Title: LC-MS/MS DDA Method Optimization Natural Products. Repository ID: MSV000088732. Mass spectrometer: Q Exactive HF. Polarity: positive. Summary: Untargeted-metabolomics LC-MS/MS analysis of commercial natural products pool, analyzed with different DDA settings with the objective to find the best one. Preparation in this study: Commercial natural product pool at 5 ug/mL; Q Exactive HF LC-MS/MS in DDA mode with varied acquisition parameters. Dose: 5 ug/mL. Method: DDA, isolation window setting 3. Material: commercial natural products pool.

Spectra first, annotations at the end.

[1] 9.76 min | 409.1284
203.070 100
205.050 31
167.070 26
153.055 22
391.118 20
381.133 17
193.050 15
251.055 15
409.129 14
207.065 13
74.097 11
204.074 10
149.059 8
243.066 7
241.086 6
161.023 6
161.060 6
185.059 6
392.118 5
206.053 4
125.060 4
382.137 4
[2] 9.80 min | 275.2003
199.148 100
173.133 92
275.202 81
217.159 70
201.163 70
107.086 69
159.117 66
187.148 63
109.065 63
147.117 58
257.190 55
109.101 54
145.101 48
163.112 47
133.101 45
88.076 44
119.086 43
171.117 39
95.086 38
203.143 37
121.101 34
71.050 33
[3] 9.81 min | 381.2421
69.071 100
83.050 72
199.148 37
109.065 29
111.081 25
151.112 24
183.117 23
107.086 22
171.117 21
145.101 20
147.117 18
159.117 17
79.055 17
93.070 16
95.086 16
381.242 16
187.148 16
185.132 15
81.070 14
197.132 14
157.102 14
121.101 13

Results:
1 (409.1284): Ion C23H21O7+, likely [M+H]+ of C23H20O7; structure open. Estimated probability 0.97.
Annotated peaks: 125.060: C7H9O2+; 149.059: C9H9O2+; 153.055: C8H9O3+; 161.023: C9H5O3+; 161.060: C10H9O2+; 167.070: C9H11O3+; 193.050: C10H9O4+; 203.070: C12H11O3+; 205.050: C11H9O4+; 207.065: C11H11O4+; 241.086: C15H13O3+; 243.066: C14H11O4+; 251.055: C12H11O6+; 391.118: C23H19O6+ loss of H2O; 409.129: C23H21O7+ (precursor)
Structure candidates for C23H20O7 [M+H]+, most likely first: 17% COc1cc2c(cc1OC)C1C(=O)c3ccc4c(c3OC1C(=O)O2)C=CC(C)(C)O4; 15% COc1cc2c(cc1OC)C(=O)C1(CO2)Oc2c(ccc3c2C=CC(C)(C)O3)C1=O; 7% COc1cc2c(cc1OC)OC(=O)C1(C2)Oc2c(ccc3c2C=CC(C)(C)O3)C1=O (in silico); 4% C=C(C)C1Cc2c(ccc3c2OC2(COc4cc(OC)c(OC)cc4C2=O)C3=O)O1; 57% something else
2 (275.2003): The ion is C18H27O2+. Estimated probability 1.00.
Annotated peaks: 71.050: C4H7O+; 95.086: C7H11+; 107.086: C8H11+; 109.065: C7H9O+; 109.101: C8H13+; 119.086: C9H11+; 121.101: C9H13+; 133.101: C10H13+; 145.101: C11H13+; 147.117: C11H15+; 159.117: C12H15+; 163.112: C11H15O+; 171.117: C13H15+; 173.133: C13H17+; 187.148: C14H19+ loss of C4H8O2; 199.148: C15H19+ loss of C3H8O2; 201.163: C15H21+ loss of C3H6O2; 203.143: C14H19O+ loss of C4H8O; 217.159: C15H21O+ loss of C3H6O; 257.190: C18H25O+ loss of H2O; 275.202: C18H27O2+ (precursor)
3 (381.2421): The ion is C25H33O3+.
Annotated peaks: 69.071: C5H9+; 79.055: C6H7+; 81.070: C6H9+; 83.050: C5H7O+; 93.070: C7H9+; 95.086: C7H11+; 107.086: C8H11+; 109.065: C7H9O+; 111.081: C7H11O+; 121.101: C9H13+; 145.101: C11H13+; 147.117: C11H15+; 151.112: C10H15O+; 157.102: C12H13+; 159.117: C12H15+; 171.117: C13H15+; 183.117: C14H15+; 185.132: C14H17+; 187.148: C14H19+; 197.132: C15H17+; 199.148: C15H19+; 381.242: C25H33O3+ (precursor)
